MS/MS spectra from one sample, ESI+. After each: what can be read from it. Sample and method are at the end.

Spectrum(spectrumId=1, selectedIonMz=498.3265, z="1+", mzs=np.array([108.0477,92.0163,110.0270,434.3254,398.3048,416.3148,462.3065,498.3257,353.2481,325.2549,126.0221,147.1168,337.2513,307.2411]), intensities=np.array([100.0,47.3,38.0,36.7,24.5,23.7,18.2,15.0,11.8,9.6,6.3,6.2,6.1,5.6]), ann=["C3H10NOS+","C2H6NOS+","C2H8NO2S+","C26H44NO4+","C26H40NO2+","C26H42NO3+","","C27H48NO5S+ precursor","C24H33O2+","C20H37OS+","C2H8NO3S+","C11H15+","C24H33O+",""])
Result: C27H48NO5S+; most likely C27H47NO5S as [M+H]+. No structure assigned. Likely class: Steroids and steroid derivatives. Confidence 0.93. RT = 4.0 min.
Possible structures for C27H47NO5S [M+H]+ (probability): CC(CCC(=O)NCCS(C)=O)C1CCC2C3C(O)CC4CC(O)CCC4(C)C3CC(O)C12C, p=0.15; CC(CCC(=O)NCCS(C)=O)C1CCC2C3C(O)C(O)C4CC(O)CCC4(C)C3CCC12C (in silico), p=0.07; not listed, p=0.78

Spectrum(spectrumId=2, selectedIonMz=410.2688, z="1+", mzs=np.array([253.1950,307.2418,410.2686,335.2361,159.1169,254.2023,145.1008,211.1481,171.1167,147.1166,157.1014,95.0856,199.1482,173.1334]), intensities=np.array([100.0,49.2,44.8,34.9,33.7,25.5,19.0,15.9,15.8,15.4,13.9,12.6,12.5,12.5]), ann=["C19H25+","C23H31+","C26H36NO3+ precursor","C24H31O+","C12H15+","C19H26+•","C11H13+","C16H19+","C13H15+","C11H15+","C12H13+","C7H11+","C15H19+",""])
Result: Ion formula C26H36NO3+; adduct and structure open. Likely class: Steroids and steroid derivatives. Confidence 0.91. RT = 4.2 min

Spectrum(spectrumId=3, selectedIonMz=448.2876, z="1+", mzs=np.array([110.0270,92.0164,448.2852,81.0700,339.2687,161.1325,321.2573,175.1480,201.1639,159.1168,215.1791,147.1166,133.1015,95.0854]), intensities=np.array([100.0,46.3,44.5,26.3,20.2,14.0,13.4,10.3,10.2,8.9,8.8,8.1,8.0,7.3]), ann=["C2H8NO2S+","C2H6NOS+","C26H42NO3S+ precursor","C6H9+","C24H35O+","C12H17+","C24H33+","C13H19+","C15H21+","C12H15+","C16H23+","C11H15+","C10H13+","C7H11+"])
Result: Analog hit: (((7a,12b)-7,12-dihydroxy-24-oxocholan-24-yl)amino)ethanesulfonic acid | CC(CCC(=O)NCCS(=O)(=O)O)C1CCC2C3C(O)CC4CCCCC4(C)C3CC(O)C12C | [M+H-2H2O]+ | delta -15.9949 | -O. Ion formula C26H42NO3S+. The link is tentative. RT = 4.3 min

Spectrum(spectrumId=4, selectedIonMz=227.1430, z="1+", mzs=np.array([227.1424,209.1331,157.1009,183.1174,185.1320,143.0852,199.1485,185.0961,171.1175,88.9954,126.0537,143.9643,95.0860,158.1045]), intensities=np.array([100.0,51.4,23.5,22.8,13.5,11.1,10.6,10.1,7.2,6.6,6.4,6.4,6.3,6.1]), ann=["C16H19O+ precursor","C16H17+","C12H13+","C14H15+","C14H17+","C11H11+","C15H19+","C13H13O+","C13H15+","","","","C7H11+",""])
Result: Ion formula C16H19O+; adduct and structure open. Confidence 1.00. RT = 4.6 min

Spectrum(spectrumId=5, selectedIonMz=432.3097, z="1+", mzs=np.array([414.3004,76.0394,339.2704,321.2586,147.1168,159.1166,201.1638,215.1798,161.1326,119.0859,158.0810,107.0856,109.1016,145.1015]), intensities=np.array([100.0,51.3,40.7,34.0,28.0,21.4,16.0,14.3,13.8,13.7,13.2,10.9,10.8,10.5]), ann=["C26H40NO3+","C2H6NO2+","","C24H33+","C11H15+","C12H15+","C15H21+","C16H23+","C12H17+","C9H11+","C7H12NO3+","C8H11+","C8H13+","C11H13+"])
Result: Glycoursodeoxycholic acid, CC(CCC(=O)NCC(=O)O)C1CCC2C3C(O)CC4CC(O)CCC4(C)C3CCC12C or a close isomer (C26H43NO5, [M+H-H2O]+). Likely class: Steroids and steroid derivatives. Confidence 0.90. RT = 4.8 min.
Possible structures (probability): Glycoursodeoxycholic acid, CC(CCC(=O)NCC(=O)O)C1CCC2C3C(O)CC4CC(O)CCC4(C)C3CCC12C as [M+H-H2O]+, p=0.36; CC(CCC(=O)NCC(=O)O)C1CCC2C3CC=C4CC(O)CCC4(C)C3CCC12C as [M+H]+, p=0.09; glycodeoxycholic acid, CC(CCC(=O)NCC(=O)O)C1CCC2C3CCC4CC(O)CCC4(C)C3CC(O)C12C as [M+H-H2O]+, p=0.08; Glycohyodeoxycholic acid, CC(CCC(=O)NCC(=O)O)C1CCC2C3CC(O)C4CC(O)CCC4(C)C3CCC12C as [M+H-H2O]+, p=0.05; not listed, p=0.42

Spectrum(spectrumId=6, selectedIonMz=538.3500, z="1+", mzs=np.array([497.3246,104.1068,498.3264,258.1094,450.2463,188.9301]), intensities=np.array([100.0,41.9,17.9,6.2,5.5,5.0]), ann=["C24H50O8P+","C5H14NO+","","C8H21NO6P+","",""])
Result: Ion formula C26H53NO8P+; adduct and structure open. Likely class: Glycerophospholipids. Confidence 0.94. RT = 4.9 min

Spectrum(spectrumId=7, selectedIonMz=466.2987, z="1+", mzs=np.array([126.0218,466.2978,75.0264,341.2831,135.1172,149.1330,323.2749,95.0857,163.1485,109.1014,208.0640,92.0532,147.1167,213.1643]), intensities=np.array([100.0,55.3,45.6,34.0,20.8,20.8,19.9,16.6,15.7,9.4,9.4,7.9,7.7,7.0]), ann=["C2H8NO3S+","C26H44NO4S+ precursor","C3H7S+","C24H37O+","C10H15+","C11H17+","","C7H11+","C12H19+","C8H13+","C7H14NO4S+","C3H10NS+","C11H15+","C16H21+"])
Result: Ion formula C26H44NO4S+; adduct and structure open. Likely class: Steroids and steroid derivatives. Confidence 1.00. RT = 5.2 min

Spectrum(spectrumId=8, selectedIonMz=281.1378, z="1+", mzs=np.array([135.0805,107.0855,69.0339,61.0288,85.0285,57.0340,129.0546,111.0441,83.0495,91.0385,63.0521]), intensities=np.array([100.0,56.9,50.0,12.6,10.4,10.3,8.6,8.6,7.8,6.6,5.8]), ann=["C9H11O+","C8H11+","C4H5O+","C2H5O2+","C4H5O2+","C3H5O+","C6H9O3+","C6H7O2+","C5H7O+","C3H7O3+",""])
Result: Ion formula C15H21O5+; adduct and structure open. Confidence 1.00. RT = 5.6 min.
Possible structures for C15H22O6 [M+H-H2O]+ (probability): Cc1ccc(C2OC(CO)C(O)C(C(O)CO)O2)cc1C, p=0.27; Cc1ccc(C2OCC(O)C(C(O)C(O)CO)O2)cc1C, p=0.09; Cc1ccc(C2OCC(O)C(C(O)C(O)CO)O2)c(C)c1, p=0.07; not listed, p=0.57

Spectrum(spectrumId=9, selectedIonMz=441.3358, z="1+", mzs=np.array([177.1635,187.1475,441.3360,233.1527,95.0852,203.1797,201.1635,149.1326,121.1012,189.1635,175.1479,423.3241,161.1324,109.1011]), intensities=np.array([100.0,55.4,52.0,49.7,47.0,43.8,43.3,37.7,36.4,34.6,34.0,32.4,31.1,28.0]), ann=["C13H21+","C14H19+","C29H45O3+ precursor","C15H21O2+","C7H11+","C15H23+","C15H21+","C11H17+","C9H13+","C14H21+","C13H19+","C29H43O2+","C12H17+","C8H13+"])
Result: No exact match. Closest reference: Betulonic acid, C=C(C)C1CCC2(C(=O)O)CCC3(C)C(CCC4C5(C)CCC(=O)C(C)(C)C5CCC43C)C12 ([M+H]+ 455.3520), shifted by -14.0157 (-CH2). That gives C29H44O3 ([M+H]+). Likely change: one CH2 fewer (demethylated form or lower homolog). Treat the relationship as a lead only. RT = 6.5 min

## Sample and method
Species: Rattus
Instrument: Q Exactive
Preparation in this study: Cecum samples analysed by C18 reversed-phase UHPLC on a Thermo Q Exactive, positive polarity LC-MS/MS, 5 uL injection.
Material: cecum
Method: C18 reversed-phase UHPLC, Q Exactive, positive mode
Dataset: SEED - Rat Cecum
Repository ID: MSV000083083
